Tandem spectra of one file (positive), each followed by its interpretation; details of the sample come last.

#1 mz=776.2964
(119.0496, 4) C8H7O+;(142.0860, 10) C7H12NO2+;(147.0440, 100) C9H7O2+;(148.0477, 12);(160.0966, 10) C7H14NO3+;(165.0536, 6) C9H9O3+;(291.0857, 16) C15H15O6+;(309.0965, 21) C15H17O7+;(450.1756, 4) C22H28NO9+;(468.1855, 9) C22H30NO10+;(776.2961, 7) C34H50NO19+ precursor
Identity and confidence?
Composition C34H50NO19+; not identified further. Likely class: Cinnamic acids and derivatives. It comes off at 4.3 min.

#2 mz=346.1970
(84.0807, 11) C5H10N+;(86.0998, 11);(103.0533, 9) C8H7+;(120.0820, 14);(124.0761, 11) C7H10NO+;(127.0877, 23);(128.0676, 9);(129.1009, 11);(133.0854, 8) C6H13O3+;(141.1015, 12) C7H13N2O+;(142.0857, 62) C7H12NO2+;(169.0979, 8) C8H13N2O2+;(170.0800, 16) C8H12NO3+;(173.0898, 8);(187.1069, 100) C8H15N2O3+;(188.1112, 16);(200.1350, 9);(201.1231, 26) C9H17N2O3+
Annotation?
C15H28N3O6+; most likely C15H27N3O6 as [M+H]+. No structure assigned. It comes off at 4.3 min.

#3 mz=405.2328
(86.0959, 5) C5H12N+;(110.0727, 4);(114.0914, 8) C6H12NO+;(129.1013, 8);(132.1007, 20);(159.1127, 100) C7H15N2O2+;(160.1164, 8);(173.1279, 36) C8H17N2O2+;(174.1296, 4);(187.1065, 17) C8H15N2O3+;(201.1233, 6) C9H17N2O3+;(209.1160, 5);(219.1326, 31) C9H19N2O4+
Which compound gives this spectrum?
C17H33N4O7+; most likely C17H32N4O7 as [M+H]+. No structure assigned. It comes off at 4.3 min.
Ranked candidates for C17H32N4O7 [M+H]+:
  0.16 CC(C)CC(NC(=O)C(CO)NC(=O)C(NC(=O)C(N)CO)C(C)C)C(=O)O (in silico)
  0.06 CCC(C)C(NC(=O)C(CO)NC(=O)C(NC(=O)C(N)CO)C(C)C)C(=O)O (in silico)
  0.78 something else

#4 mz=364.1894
(86.0966, 8) C5H12N+;(101.0712, 16) C4H9N2O+;(104.0529, 22) C4H10NS+;(112.0766, 15) C6H10NO+;(113.0720, 14) C5H9N2O+;(120.0803, 12);(129.1019, 6);(130.0844, 5);(132.0807, 5) C9H10N+;(132.1008, 5) C6H14NO2+;(136.0738, 6);(150.0591, 6) C5H12NO2S+;(157.0975, 100) C7H13N2O2+;(158.0998, 11);(185.1644, 10) C10H21N2O+;(205.1001, 39) C8H17N2O2S+;(215.1376, 5) C10H19N2O3+;(263.1446, 6)
What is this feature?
C15H30N3O5S+; most likely C15H29N3O5S as [M+H]+. No structure assigned. Likely class: Carboxylic acids and derivatives. It comes off at 4.4 min.

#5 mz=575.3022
(86.0966, 18) C5H12N+;(120.0809, 17);(129.1020, 23);(157.1335, 71) C8H17N2O+;(158.1359, 9);(163.0713, 17) C5H11N2O4+;(185.1281, 57) C9H17N2O2+;(201.1227, 82) C9H17N2O3+;(202.1256, 9);(218.1494, 23) C9H20N3O3+;(219.1487, 23) C13H19N2O+;(229.1185, 29);(242.1860, 9) C12H24N3O2+;(247.1444, 21) C14H19N2O2+;(300.1550, 100) C13H22N3O5+;(301.1572, 16);(316.1499, 9) C13H22N3O6+;(385.2458, 11) C18H33N4O5+
Identity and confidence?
C24H43N6O10+; most likely C24H42N6O10 as [M+H]+. No structure assigned. It comes off at 4.4 min.

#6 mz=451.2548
(84.0813, 4) C5H10N+;(86.0962, 5) C5H12N+;(110.0716, 11) C5H8N3+;(119.0488, 5) C8H7O+;(120.0806, 10);(129.1024, 12);(136.0752, 100) C8H10NO+;(137.0779, 7);(163.0401, 8);(167.0356, 4);(189.1220, 12) C8H17N2O3+;(223.1541, 5);(235.1438, 33) C13H19N2O2+;(236.1463, 5);(249.1607, 11) C14H21N2O2+;(250.1605, 4);(263.1402, 10) C14H19N2O3+;(277.1533, 6) C15H21N2O3+
What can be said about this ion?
C22H35N4O6+; most likely C22H34N4O6 as [M+H]+. No structure assigned. It comes off at 4.4 min.

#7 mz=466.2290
(86.0983, 5);(87.0555, 5) C3H7N2O+;(129.1015, 5);(136.0755, 91) C8H10NO+;(137.0792, 7);(141.1022, 12) C7H13N2O+;(166.0866, 16) C9H12NO2+;(183.1134, 6) C9H15N2O2+;(187.1083, 24) C8H15N2O3+;(193.0970, 100) C10H13N2O2+;(194.0984, 8);(200.1392, 9) C9H18N3O2+;(212.0908, 26) C10H14NO4+;(221.0921, 20) C11H13N2O3+;(222.0948, 6);(229.1191, 16) C10H17N2O4+;(246.1449, 6) C10H20N3O4+;(336.1183, 6) C15H18N3O6+
Which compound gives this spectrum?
C21H32N5O7+; most likely C21H31N5O7 as [M+H]+. No structure assigned. It comes off at 4.5 min.
Ranked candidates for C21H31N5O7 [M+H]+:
  0.08 CC(C)CC(NC(=O)C(CC(N)=O)NC(=O)C(Cc1ccc(O)cc1)NC(=O)CN)C(=O)O (in silico)
  0.03 CCC(C)C(NC(=O)C(CC(N)=O)NC(=O)C(Cc1ccc(O)cc1)NC(=O)CN)C(=O)O (in silico)
  0.89 something else

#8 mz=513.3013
(86.0970, 17) C5H12N+;(125.0707, 19) C6H9N2O+;(183.1491, 55) C10H19N2O+;(184.1079, 22) C8H14N3O2+;(189.1225, 17) C8H17N2O3+;(195.0764, 56) C9H11N2O3+;(199.1797, 18) C11H23N2O+;(211.1441, 41) C11H19N2O2+;(212.1025, 57) C9H14N3O3+;(220.1444, 27) C12H18N3O+;(221.1290, 24) C12H17N2O2+;(266.1498, 74) C13H20N3O3+;(291.1322, 21);(307.1755, 33);(308.1604, 100) C15H22N3O4+;(309.1618, 19);(325.1863, 96) C15H25N4O4+;(326.1884, 18)
What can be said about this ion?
C23H41N6O7+; most likely C23H40N6O7 as [M+H]+. No structure assigned. It comes off at 4.7 min.

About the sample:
Species: Solanum tuberosum
Mass spectrometer: maXis Impact
Preparation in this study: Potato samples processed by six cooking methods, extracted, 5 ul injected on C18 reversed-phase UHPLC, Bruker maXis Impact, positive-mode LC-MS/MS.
Study design: Metabolites of potato tubers were profiled by C18 LC-MS/MS in positive mode. Six potato types with white, red or purple flesh were compared after six processing methods (raw, baked, fried, chipped, microwaved, steamed), with three replicates each.
Sample metadata: treatment: Baked; strain: All Blue; method: C18 reversed-phase, positive polarity, maXis Impact; flesh color: Purple; material: potato tuber
Project: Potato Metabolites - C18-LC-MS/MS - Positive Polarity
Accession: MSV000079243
